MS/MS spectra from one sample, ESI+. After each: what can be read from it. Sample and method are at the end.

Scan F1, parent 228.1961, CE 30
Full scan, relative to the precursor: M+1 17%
[55.0549,183] C4H7+
[67.0548,315] C5H7+
[69.0704,249] C5H9+
[81.0701,473] C6H9+
[83.0858,445] C6H11+
[95.0855,999] C7H11+
[97.1012,256] C7H13+
[109.1013,579] C8H13+
[175.1481,549] C13H19+ (2 H2O + NH3 lost)
[193.1588,225] C13H21O+ (H2O + NH3 lost)
Result: The ion is C13H26NO2+. Likely class: Fatty Acyls. RT 709 s.

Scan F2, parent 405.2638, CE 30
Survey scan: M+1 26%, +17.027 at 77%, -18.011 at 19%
[197.1325,136] C15H17+
[209.1330,110] C16H17+
[243.1382,500] C16H19O2+
[305.2265,131] C23H29+
[323.2374,194] C23H31O+ (CH6O4 lost)
[333.2213,121] C24H29O+ (H8O4 lost)
[351.2322,388] C24H31O2+ (3 H2O lost)
[369.2428,999] C24H33O3+ (2 H2O lost)
[370.2465,114]
[387.2532,469] C24H35O4+ (H2O lost)
Result: C24H37O5+; most likely C24H36O5 as [M+H]+. No structure assigned. Likely class: Steroids and steroid derivatives. RT 712 s.
Candidates, with the chance of each: 17% 7beta-hydroxy-3,12-dioxo-5beta-cholan-24-oate, CC(CCC(=O)O)C1CCC2C3C(O)CC4CC(=O)CCC4(C)C3CC(=O)C12C as [M+H]+ | 11% 3alpha,12alpha-Dihydroxy-6-oxo-5beta-chol-7-en-24-oic Acid, CC(CCC(=O)O)C1CCC2C3=CC(=O)C4CC(O)CCC4(C)C3CC(O)C21C as [M+H]+ | 4% CC(CCC(=O)O)C1CCC2C3C(O)CC4CC(O)CCC4(C)C3C(=O)C(O)C12C as [M+H-H2O]+ | 3% CC12CCC(O)CC1CC(=O)C1(C)C2CC(=O)C2(C)C(CCCC(=O)O)CCC21 as [M+H]+ | 65% none of these

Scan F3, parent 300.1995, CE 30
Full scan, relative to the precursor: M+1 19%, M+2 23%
[67.0549,263] C5H7+
[69.0706,286] C5H9+
[79.0547,383] C6H7+
[81.0702,351] C6H9+
[93.0699,614] C7H9+
[95.0858,233] C7H11+
[107.0855,377] C8H11+
[121.1013,394] C9H13+
[163.1485,999] C12H19+
[283.1726,684] C16H27O2S+ (NH3 lost)
Result: The ion is C16H30NO2S+. RT 712 s.

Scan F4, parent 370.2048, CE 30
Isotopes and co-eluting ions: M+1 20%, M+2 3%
[79.0546,206] C6H7+
[81.0701,251] C6H9+
[91.0542,330] C7H7+
[105.0699,440] C8H9+
[119.0856,493] C9H11+
[122.0271,999] C3H8NO2S+
[123.1168,214] C9H15+
[133.1013,329]
[189.1639,699] C14H21+
[370.2048,623] C19H32NO4S+ precursor
Result: C19H32NO4S+; most likely C19H31NO4S as [M+H]+. No structure assigned. RT 716 s.
Candidates for C19H31NO4S [M+H]+, with the chance of each: 14% CCCCCCCC=CC=CC=CC(CC(=O)O)SCC(N)C(=O)O (in silico) | 86% none of these

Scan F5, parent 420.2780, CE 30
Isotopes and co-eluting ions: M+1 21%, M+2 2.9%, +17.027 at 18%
[69.0704,503] C5H9+
[81.0702,299] C6H9+
[83.0858,532] C6H11+
[95.0856,367] C7H11+
[97.1013,472] C7H13+
[122.0270,332] C3H8NO2S+
[245.2263,257] C18H29+
[263.2373,372] C18H31O+
[402.2675,591] C21H40NO4S+ (H2O lost)
[420.2779,999] C21H42NO5S+ precursor
Result: C21H42NO5S+; most likely C21H41NO5S as [M+H]+. No structure assigned. RT 717 s.

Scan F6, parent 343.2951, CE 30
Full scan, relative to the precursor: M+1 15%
[57.0705,23] C4H9+
[95.0856,28] C7H11+
[183.1745,27]
[240.2322,999] C15H30NO+
[241.2356,71]
[343.2957,51] C19H39N2O3+ precursor
Result: [M]+ of Lauramidopropyl betaine (C19H39N2O3); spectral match. CCCCCCCCCCCC(=O)NCCC[N+](C)(C)CC(=O)O The spectrum does not place double bonds or branches. Class: Carboxylic acids and derivatives. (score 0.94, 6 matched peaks). RT 718 s.

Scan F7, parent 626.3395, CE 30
[73.0289,523] C3H5O2+
[87.0442,381] C4H7O2+
[89.0598,999] C4H9O2+
[102.0676,151]
[110.0363,338] C6H6O2+•
[133.0858,538]
[177.1121,242] C8H17O4+
[184.0442,230]
[193.0495,188] C10H9O4+
[206.0575,558] C11H10O4+•
Result: C28H52NO14+; most likely C28H48O14 as [M+NH4]+. No structure assigned. RT 719 s.

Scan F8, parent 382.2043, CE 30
[59.0498,529] C3H7O+
[91.0544,237] C7H7+
[93.0700,208] C7H9+
[95.0855,252] C7H11+
[101.0598,761] C5H9O2+
[117.0700,204] C9H9+
[132.0115,201] C4H6NO2S+
[187.1480,199] C14H19+
[336.1982,247] C19H30NO2S+ (CH2O2 lost)
[382.2048,999] C20H32NO4S+ precursor
Result: Best ion formula, uncertain: C20H32NO4S+. RT 720 s.

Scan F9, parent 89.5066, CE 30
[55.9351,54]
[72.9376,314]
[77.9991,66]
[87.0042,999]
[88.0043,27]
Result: Unassigned. RT 720 s.

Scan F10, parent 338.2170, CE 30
[87.0443,43] C4H7O2+
[101.0597,999] C5H9O2+
Result: Best ion formula, uncertain: C15H32NO7+. RT 721 s.
Candidates for C15H28O7 [M+NH4]+, with the chance of each: 15% 2-[2-[2-(2-acetyloxypropoxy)propoxy]propoxy]ethyl acetate, CC(=O)OCCOCC(C)OCC(C)OCC(C)OC(C)=O | 85% none of these

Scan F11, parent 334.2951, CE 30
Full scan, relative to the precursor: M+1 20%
[58.0658,39] C3H8N+
[74.0605,27] C3H8NO+
[86.0603,39] C4H8NO+
[88.0758,100] C4H10NO+
[104.0706,27] C4H10NO2+
[132.1020,31] C6H14NO2+
[166.1076,30] C6H16NO4+
[242.2480,250] C15H32NO+ (C3H8O3 lost)
[286.2743,86] C17H36NO2+ (CH4O2 lost)
[334.2954,999] C18H40NO4+ precursor
Result: The ion is C18H40NO4+. Likely class: Organonitrogen compounds. RT 722 s.

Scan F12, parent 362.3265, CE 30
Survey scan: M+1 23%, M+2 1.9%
[57.0705,32] C4H9+
[70.0656,76] C4H8N+
[71.0860,19]
[88.0757,171] C4H10NO+
[102.0913,118] C5H12NO+
[256.2632,599] C16H34NO+
[257.2667,35]
[344.3160,50] C20H42NO3+ (H2O lost)
[362.3262,999] C20H44NO4+ precursor
Result: C20H44NO4+; most likely C20H43NO4 as [M+H]+. No structure assigned. RT 723 s.
Candidates for C20H43NO4 [M+H]+, with the chance of each: 15% CCCCCCCCCCCCN(CCO)CCOCCOCCO (in silico) | 6% CCCCCCCCCCCCN(CCOCCO)CCOCCO | 79% none of these

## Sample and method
Instrument: Thermo Scientific Q Exactive Plus
